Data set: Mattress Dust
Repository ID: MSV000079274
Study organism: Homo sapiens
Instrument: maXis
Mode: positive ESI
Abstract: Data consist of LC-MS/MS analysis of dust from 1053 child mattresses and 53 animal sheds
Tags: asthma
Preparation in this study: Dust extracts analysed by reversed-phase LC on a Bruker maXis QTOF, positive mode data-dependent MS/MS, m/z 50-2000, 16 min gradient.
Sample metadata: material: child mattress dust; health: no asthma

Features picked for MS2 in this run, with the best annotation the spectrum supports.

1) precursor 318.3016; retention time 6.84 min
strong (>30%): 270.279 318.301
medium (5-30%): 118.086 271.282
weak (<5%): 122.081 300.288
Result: The ion is C18H40NO3+. Confidence 0.99.
Candidates for C18H39NO3 [M+H]+, with the chance of each: 0.27 N,N-bis(2-hydroxyethyl)tetradecan-1-amine oxide, CCCCCCCCCCCCCC[N+]([O-])(CCO)CCO; 0.73 other
Assigned peaks: 118.086 C5H12NO2+; 270.279 C17H36NO+ loss of CH4O2; 300.288 C18H38NO2+ loss of H2O; 318.301 precursor

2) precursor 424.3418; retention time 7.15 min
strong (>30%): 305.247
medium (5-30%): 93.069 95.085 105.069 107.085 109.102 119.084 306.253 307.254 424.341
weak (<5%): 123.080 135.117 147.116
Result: The ion is C25H46NO4+. Confidence 0.98.
Assigned peaks: 93.069 C7H9+; 95.085 C7H11+; 105.069 C8H9+; 107.085 C8H11+; 109.102 C8H13+; 119.084 C9H11+; 135.117 C10H15+; 147.116 C11H15+; 305.247 C20H33O2+; 424.341 precursor

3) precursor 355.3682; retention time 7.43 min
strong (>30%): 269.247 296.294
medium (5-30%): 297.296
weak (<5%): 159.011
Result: Unassigned.

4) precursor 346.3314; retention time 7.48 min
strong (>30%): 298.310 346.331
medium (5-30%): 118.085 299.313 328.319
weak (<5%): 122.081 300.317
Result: The ion is C20H44NO3+. Confidence 1.00.
Candidates for C20H44NO3 [M]+, with the chance of each: 0.18 CCCCCCCCCCCCCCCC[N+](O)(CCO)CCO (in silico); 0.82 other
Assigned peaks: 118.085 C5H12NO2+; 122.081 C4H12NO3+; 298.310 C19H40NO+ loss of CH4O2; 328.319 C20H42NO2+ loss of H2O; 346.331 precursor

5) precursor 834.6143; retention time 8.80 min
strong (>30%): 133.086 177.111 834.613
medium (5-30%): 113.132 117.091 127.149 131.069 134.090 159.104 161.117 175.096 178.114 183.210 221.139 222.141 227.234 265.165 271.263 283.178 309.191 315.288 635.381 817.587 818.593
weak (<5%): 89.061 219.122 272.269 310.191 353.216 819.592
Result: C41H88NO15+; most likely C41H84O15 as [M+NH4]+. No structure assigned. Likely class: Organooxygen compounds. Confidence 0.93.
Candidates for C41H84O15 [M+NH4]+, with the chance of each: 0.21 CCCCCCCCCCCCCOCCOCCOCCOCCOCCOCCOCCOCCOCCOCCOCCOCCOCCOCCO; 0.05 CC(C)CCCCCCCCCCOCCOCCOCCOCCOCCOCCOCCOCCOCCOCCOCCOCCOCCOCCO; 0.74 other
Assigned peaks: 89.061 C4H9O2+; 113.132 C8H17+; 117.091 C6H13O2+; 127.149 C9H19+; 131.069 C6H11O3+; 133.086 C6H13O3+; 161.117 C8H17O3+; 175.096 C8H15O4+; 177.111 C8H17O4+; 183.210 C13H27+; 219.122 C10H19O5+; 221.139 C10H21O5+; 227.234 C15H31O+; 265.165 C12H25O6+; 271.263 C17H35O2+; 309.191 C14H29O7+; 315.288 C19H39O3+; 353.216 C16H33O8+; 635.381 C28H59O15+; 817.587 C41H85O15+ loss of NH3; 834.613 precursor

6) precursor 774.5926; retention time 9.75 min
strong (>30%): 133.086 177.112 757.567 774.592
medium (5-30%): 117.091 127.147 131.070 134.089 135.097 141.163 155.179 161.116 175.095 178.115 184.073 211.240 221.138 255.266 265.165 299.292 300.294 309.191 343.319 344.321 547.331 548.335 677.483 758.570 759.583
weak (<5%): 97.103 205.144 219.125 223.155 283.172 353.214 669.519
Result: C39H84NO13+; most likely C39H80O13 as [M+NH4]+. No structure assigned. Confidence 0.96.
Candidates for C39H80O13 [M+NH4]+, with the chance of each: 0.43 CCCCCCCCCCCCCCCOCCOCCOCCOCCOCCOCCOCCOCCOCCOCCOCCOCCO; 0.57 other
Assigned peaks: 97.103 C7H13+; 117.091 C6H13O2+; 127.147 C9H19+; 131.070 C6H11O3+; 133.086 C6H13O3+; 141.163 C10H21+; 155.179 C11H23+; 161.116 C8H17O3+; 175.095 C8H15O4+; 177.112 C8H17O4+; 205.144 C10H21O4+; 211.240 C15H31+; 221.138 C10H21O5+; 223.155 C10H23O5+; 255.266 C17H35O+; 265.165 C12H25O6+; 299.292 C19H39O2+; 309.191 C14H29O7+; 343.319 C21H43O3+; 547.331 C24H51O13+; 669.519 C35H73O11+; 757.567 C39H81O13+ loss of NH3; 774.592 precursor

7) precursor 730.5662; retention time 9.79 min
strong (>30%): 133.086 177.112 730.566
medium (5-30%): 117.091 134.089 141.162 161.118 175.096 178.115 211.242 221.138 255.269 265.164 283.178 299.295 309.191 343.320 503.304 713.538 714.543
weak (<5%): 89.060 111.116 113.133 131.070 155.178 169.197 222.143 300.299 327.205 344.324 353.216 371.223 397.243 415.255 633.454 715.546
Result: C37H80NO12+; most likely C37H76O12 as [M+NH4]+. No structure assigned. Likely class: Organooxygen compounds. Confidence 0.98.
Candidates for C37H76O12 [M+NH4]+, with the chance of each: 0.44 CCCCCCCCCCCCCCCOCCOCCOCCOCCOCCOCCOCCOCCOCCOCCOCCO; 0.56 other
Assigned peaks: 111.116 C8H15+; 117.091 C6H13O2+; 133.086 C6H13O3+; 141.162 C10H21+; 155.178 C11H23+; 161.118 C8H17O3+; 175.096 C8H15O4+; 177.112 C8H17O4+; 211.242 C15H31+; 221.138 C10H21O5+; 255.269 C17H35O+; 265.164 C12H25O6+; 299.295 C19H39O2+; 309.191 C14H29O7+; 343.320 C21H43O3+; 503.304 C22H47O12+; 713.538 C37H77O12+ loss of NH3; 730.566 precursor

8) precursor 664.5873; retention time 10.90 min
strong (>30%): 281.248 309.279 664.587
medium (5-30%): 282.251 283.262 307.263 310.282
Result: Best ion formula, uncertain: C41H78NO5+.
Assigned peaks: 281.248 C18H33O2+; 307.263 C20H35O2+; 309.279 C20H37O2+; 664.587 precursor

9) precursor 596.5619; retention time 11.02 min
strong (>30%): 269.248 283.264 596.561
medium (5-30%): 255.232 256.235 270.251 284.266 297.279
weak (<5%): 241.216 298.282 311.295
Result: The ion is C37H74NO4+. Confidence 0.93.
Assigned peaks: 241.216 C15H29O2+; 255.232 C16H31O2+; 269.248 C17H33O2+; 297.279 C19H37O2+; 311.295 C20H39O2+; 596.561 precursor

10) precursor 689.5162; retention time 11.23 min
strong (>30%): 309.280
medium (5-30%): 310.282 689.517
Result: C36H74NaO10+; most likely C36H74O10 as [M+Na]+. No structure assigned. This ion alone may not settle the call. Confidence 0.93.
Assigned peaks: 309.280 C20H37O2+; 689.517 precursor
